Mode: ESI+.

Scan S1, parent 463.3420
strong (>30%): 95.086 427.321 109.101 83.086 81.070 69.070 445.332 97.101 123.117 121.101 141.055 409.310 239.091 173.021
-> Composition C28H47O5+; not identified further. RT = 7.0 min.
Peak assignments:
m/z 69.070 C5H9+
m/z 81.070 C6H9+
m/z 83.086 C6H11+
m/z 95.086 C7H11+
m/z 97.101 C7H13+
m/z 109.101 C8H13+
m/z 123.117 C9H15+
m/z 141.055 C7H9O3+
m/z 239.091 C12H15O5+
m/z 409.310 C28H41O2+ loss of 3 H2O
m/z 427.321 C28H43O3+ loss of 2 H2O
m/z 445.332 C28H45O4+ loss of H2O

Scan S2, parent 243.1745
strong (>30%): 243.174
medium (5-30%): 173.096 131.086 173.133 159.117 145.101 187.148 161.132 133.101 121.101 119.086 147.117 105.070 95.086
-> Composition C17H23O+; not identified further. RT = 7.2 min.
Peak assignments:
m/z 95.086 C7H11+
m/z 105.070 C8H9+
m/z 119.086 C9H11+
m/z 161.132 C12H17+ loss of C5H6O
m/z 173.096 C12H13O+ loss of C5H10
m/z 173.133 C13H17+ loss of C4H6O
m/z 187.148 C14H19+ loss of C3H4O
m/z 243.174 precursor

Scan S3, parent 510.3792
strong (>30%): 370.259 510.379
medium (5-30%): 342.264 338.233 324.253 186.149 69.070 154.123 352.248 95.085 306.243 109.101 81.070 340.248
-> Best ion formula, uncertain: C29H52NO6+. RT = 7.7 min.
Peak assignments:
m/z 69.070 C5H9+
m/z 81.070 C6H9+
m/z 95.085 C7H11+
m/z 109.101 C8H13+
m/z 154.123 C9H16NO+
m/z 186.149 C10H20NO2+
m/z 306.243 C19H32NO2+
m/z 324.253 C19H34NO3+
m/z 338.233 C19H32NO4+
m/z 340.248 C19H34NO4+
m/z 342.264 C19H36NO4+
m/z 352.248 C20H34NO4+
m/z 370.259 C20H36NO5+
m/z 510.379 precursor

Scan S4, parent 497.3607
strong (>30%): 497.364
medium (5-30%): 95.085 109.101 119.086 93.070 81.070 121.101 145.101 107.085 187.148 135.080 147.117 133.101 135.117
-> Composition C32H49O4+; not identified further. Class: Prenol lipids. RT = 7.7 min.
Peak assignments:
m/z 81.070 C6H9+
m/z 93.070 C7H9+
m/z 95.085 C7H11+
m/z 107.085 C8H11+
m/z 109.101 C8H13+
m/z 119.086 C9H11+
m/z 135.080 C9H11O+
m/z 187.148 C14H19+
m/z 497.364 precursor

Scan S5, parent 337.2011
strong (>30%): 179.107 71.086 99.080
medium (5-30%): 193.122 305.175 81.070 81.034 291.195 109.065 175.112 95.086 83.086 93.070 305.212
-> Best ion formula, uncertain: C19H29O5+. RT = 7.1 min.
Peak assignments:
m/z 71.086 C5H11+
m/z 81.034 C5H5O+
m/z 81.070 C6H9+
m/z 83.086 C6H11+
m/z 93.070 C7H9+
m/z 95.086 C7H11+
m/z 99.080 C6H11O+
m/z 109.065 C7H9O+
m/z 175.112 C12H15O+
m/z 179.107 C11H15O2+
m/z 193.122 C12H17O2+
m/z 291.195 C18H27O3+ loss of CH2O2
m/z 305.175 C18H25O4+ loss of CH4O

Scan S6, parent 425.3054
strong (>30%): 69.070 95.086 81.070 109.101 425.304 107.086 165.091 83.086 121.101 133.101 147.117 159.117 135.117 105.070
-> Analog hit: enoxolone | CC1(C(=O)O)CCC2(C)CCC3(C)C(=CC(=O)C4C5(C)CCC(O)C(C)(C)C5CCC43C)C2C1 | [M+H-H2O]+ | delta -28.0313 | -C2H4. Ion formula C28H41O3+. Treat the relationship as a lead only. RT = 7.1 min.
Peak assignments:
m/z 69.070 C5H9+
m/z 81.070 C6H9+
m/z 83.086 C6H11+
m/z 95.086 C7H11+
m/z 105.070 C8H9+
m/z 107.086 C8H11+
m/z 109.101 C8H13+
m/z 425.304 precursor

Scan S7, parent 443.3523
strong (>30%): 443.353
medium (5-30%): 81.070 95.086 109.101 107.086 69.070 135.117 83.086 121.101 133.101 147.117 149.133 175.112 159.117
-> Level 3: related to the [M+H-H2O]+ ion of Panaxatriol, CC1(C)CCCC(C)(C2CCC3(C)C2C(O)CC2C4(C)CCC(O)C(C)(C)C4C(O)CC23C)O1, with -CH4 (-16.0313 Da). That gives C29H47O3+. The formula is firmer than the structure. RT = 7.5 min.
Peak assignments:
m/z 69.070 C5H9+
m/z 81.070 C6H9+
m/z 83.086 C6H11+
m/z 95.086 C7H11+
m/z 107.086 C8H11+
m/z 109.101 C8H13+
m/z 149.133 C11H17+
m/z 443.353 precursor

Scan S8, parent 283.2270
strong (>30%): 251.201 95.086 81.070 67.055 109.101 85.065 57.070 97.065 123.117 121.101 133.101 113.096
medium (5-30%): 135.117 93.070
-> Composition C17H31O3+; not identified further. RT = 7.1 min.
Peak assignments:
m/z 57.070 C4H9+
m/z 67.055 C5H7+
m/z 81.070 C6H9+
m/z 85.065 C5H9O+
m/z 93.070 C7H9+
m/z 95.086 C7H11+
m/z 97.065 C6H9O+
m/z 109.101 C8H13+
m/z 113.096 C7H13O+
m/z 123.117 C9H15+
m/z 251.201 C16H27O2+ loss of CH4O

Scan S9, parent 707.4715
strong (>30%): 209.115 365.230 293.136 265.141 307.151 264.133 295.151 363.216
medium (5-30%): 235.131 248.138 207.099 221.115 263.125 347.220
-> Not annotated. RT = 7.7 min

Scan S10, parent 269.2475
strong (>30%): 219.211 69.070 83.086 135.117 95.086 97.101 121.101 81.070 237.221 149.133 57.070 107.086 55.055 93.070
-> Composition C17H33O2+; not identified further. Class: Fatty Acyls. RT = 7.2 min.
Peak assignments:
m/z 55.055 C4H7+
m/z 57.070 C4H9+
m/z 69.070 C5H9+
m/z 81.070 C6H9+
m/z 83.086 C6H11+
m/z 93.070 C7H9+
m/z 95.086 C7H11+
m/z 97.101 C7H13+
m/z 107.086 C8H11+
m/z 219.211 C16H27+ loss of CH6O2
m/z 237.221 C16H29O+ loss of CH4O
Chance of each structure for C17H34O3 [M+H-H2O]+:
methyl 7-hydroxyhexadecanoate, CCCCCCCCCC(O)CCCCCC(=O)OC: 0.07
methyl 10-hydroxyhexadecanoate, CCCCCCC(O)CCCCCCCCC(=O)OC: 0.07
methyl 8-hydroxyhexadecanoate, CCCCCCCCC(O)CCCCCCC(=O)OC: 0.06
methyl 6-hydroxyhexadecanoate, CCCCCCCCCCC(O)CCCCC(=O)OC: 0.05
methyl 9-hydroxyhexadecanoate, CCCCCCCC(O)CCCCCCCC(=O)OC: 0.03
not listed: 0.72

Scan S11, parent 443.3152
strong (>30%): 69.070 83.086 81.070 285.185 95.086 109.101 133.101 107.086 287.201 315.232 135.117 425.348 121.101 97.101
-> Composition C28H43O4+; not identified further. RT = 7.2 min.
Peak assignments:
m/z 69.070 C5H9+
m/z 81.070 C6H9+
m/z 83.086 C6H11+
m/z 95.086 C7H11+
m/z 97.101 C7H13+
m/z 107.086 C8H11+
m/z 109.101 C8H13+
m/z 285.185 C19H25O2+
m/z 287.201 C19H27O2+
m/z 315.232 C21H31O2+

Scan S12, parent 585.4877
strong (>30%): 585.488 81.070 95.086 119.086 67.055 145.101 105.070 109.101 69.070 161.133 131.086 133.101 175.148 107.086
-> Composition C38H65O4+; not identified further. RT = 7.3 min.
Peak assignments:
m/z 67.055 C5H7+
m/z 69.070 C5H9+
m/z 81.070 C6H9+
m/z 95.086 C7H11+
m/z 105.070 C8H9+
m/z 107.086 C8H11+
m/z 109.101 C8H13+
m/z 119.086 C9H11+
m/z 161.133 C12H17+
m/z 175.148 C13H19+
m/z 585.488 precursor

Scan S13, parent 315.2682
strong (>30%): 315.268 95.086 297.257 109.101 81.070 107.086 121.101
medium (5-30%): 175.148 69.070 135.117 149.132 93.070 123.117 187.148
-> Composition C22H35O+; not identified further. Class: Steroids and steroid derivatives. RT = 7.2 min.
Peak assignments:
m/z 69.070 C5H9+
m/z 81.070 C6H9+
m/z 93.070 C7H9+
m/z 95.086 C7H11+
m/z 107.086 C8H11+
m/z 109.101 C8H13+
m/z 123.117 C9H15+
m/z 149.132 C11H17+
m/z 175.148 C13H19+
m/z 187.148 C14H19+
m/z 297.257 C22H33+ loss of H2O
m/z 315.268 precursor
Chance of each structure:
Ganaxolone, CC(=O)C1CCC2C3CCC4CC(C)(O)CCC4(C)C3CCC12C as [M+H-H2O]+: 0.22
CC(=O)C1CCC2C3CC=C4CC(C)CCC4(C)C3CCC12C as [M+H]+: 0.19
CC(=O)C1CCC2C1(C)CCC1C3(C)CCC(O)CC3CCC12C as [M+H-H2O]+: 0.07
CC=C1CCC2C3CCC4CC(C)(O)CCC4(C)C3CC(O)C12C as [M+H-H2O]+: 0.07
CC(CO)C1CCC2C3CC=C4CC(O)CCC4(C)C3CCC12C as [M+H-H2O]+: 0.07
not listed: 0.38

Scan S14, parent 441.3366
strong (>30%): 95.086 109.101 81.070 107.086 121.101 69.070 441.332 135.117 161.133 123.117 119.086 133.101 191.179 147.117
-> Unknown. RT = 7.1 min

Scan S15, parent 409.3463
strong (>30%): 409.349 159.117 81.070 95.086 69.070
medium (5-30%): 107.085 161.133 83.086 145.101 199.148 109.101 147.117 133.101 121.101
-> No confident match or formula. RT = 7.2 min

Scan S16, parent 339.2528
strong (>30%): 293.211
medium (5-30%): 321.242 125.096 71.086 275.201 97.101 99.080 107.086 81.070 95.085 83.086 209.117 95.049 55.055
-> Composition C20H35O4+; not identified further. RT = 7.2 min.
Peak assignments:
m/z 55.055 C4H7+
m/z 71.086 C5H11+
m/z 81.070 C6H9+
m/z 83.086 C6H11+
m/z 95.049 C6H7O+
m/z 95.085 C7H11+
m/z 97.101 C7H13+
m/z 99.080 C6H11O+
m/z 107.086 C8H11+
m/z 125.096 C8H13O+
m/z 209.117 C12H17O3+
m/z 275.201 C18H27O2+ loss of C2H8O2
m/z 293.211 C18H29O3+ loss of C2H6O
m/z 321.242 C20H33O3+ loss of H2O

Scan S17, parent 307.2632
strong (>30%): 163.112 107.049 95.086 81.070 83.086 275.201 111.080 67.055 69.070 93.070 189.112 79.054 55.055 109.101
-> Composition C20H35O2+; not identified further. RT = 7.4 min.
Peak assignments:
m/z 55.055 C4H7+
m/z 67.055 C5H7+
m/z 69.070 C5H9+
m/z 79.054 C6H7+
m/z 81.070 C6H9+
m/z 83.086 C6H11+
m/z 93.070 C7H9+
m/z 95.086 C7H11+
m/z 107.049 C7H7O+
m/z 109.101 C8H13+
m/z 111.080 C7H11O+
m/z 163.112 C11H15O+

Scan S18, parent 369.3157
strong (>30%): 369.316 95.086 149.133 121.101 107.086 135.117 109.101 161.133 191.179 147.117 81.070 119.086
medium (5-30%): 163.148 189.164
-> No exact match. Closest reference: 24(S)-hydroxycholesterol, CC(C)C(O)CCC(C)C1CCC2C3CC=C4CC(O)CCC4(C)C3CCC12C ([M+H-H2O]+ 385.3465), shifted by -16.0313 (-CH4). Ion formula C26H41O+. RT = 7.4 min.
Peak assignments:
m/z 81.070 C6H9+
m/z 95.086 C7H11+
m/z 107.086 C8H11+
m/z 109.101 C8H13+
m/z 119.086 C9H11+
m/z 149.133 C11H17+
m/z 161.133 C12H17+
m/z 163.148 C12H19+
m/z 189.164 C14H21+
m/z 191.179 C14H23+
m/z 369.316 precursor

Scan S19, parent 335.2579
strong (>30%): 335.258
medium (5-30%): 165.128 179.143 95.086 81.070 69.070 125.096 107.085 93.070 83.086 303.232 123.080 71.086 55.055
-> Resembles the [M+H-H2O]+ spectrum of FA 18:3;O2 (m/z 293.2111); the precursor differs by +C3H6. That gives C21H35O3+. The scaffold is a hypothesis. RT = 7.4 min.
Peak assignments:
m/z 55.055 C4H7+
m/z 69.070 C5H9+
m/z 81.070 C6H9+
m/z 83.086 C6H11+
m/z 93.070 C7H9+
m/z 95.086 C7H11+
m/z 107.085 C8H11+
m/z 123.080 C8H11O+
m/z 125.096 C8H13O+
m/z 165.128 C11H17O+
m/z 179.143 C12H19O+
m/z 335.258 precursor

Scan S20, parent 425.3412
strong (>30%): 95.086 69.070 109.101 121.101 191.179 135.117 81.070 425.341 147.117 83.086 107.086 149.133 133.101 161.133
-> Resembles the [M+H-H2O]+ spectrum of Katonic acid methyl ester (COC(=O)C1(C)CCC2(C)CCC3(C)C(=CCC4C5(C)CCC(O)C(C)(C)C5CCC43C)C2C1, m/z 453.3727); the precursor differs by -C2H4. That gives C29H45O2+. The formula is firmer than the structure. RT = 7.5 min.
Peak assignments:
m/z 69.070 C5H9+
m/z 81.070 C6H9+
m/z 83.086 C6H11+
m/z 95.086 C7H11+
m/z 107.086 C8H11+
m/z 109.101 C8H13+
m/z 149.133 C11H17+
m/z 161.133 C12H17+
m/z 191.179 C14H23+
m/z 425.341 precursor

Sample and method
Source given for the study: environmental samples
Acquired on: Q Exactive
Sample: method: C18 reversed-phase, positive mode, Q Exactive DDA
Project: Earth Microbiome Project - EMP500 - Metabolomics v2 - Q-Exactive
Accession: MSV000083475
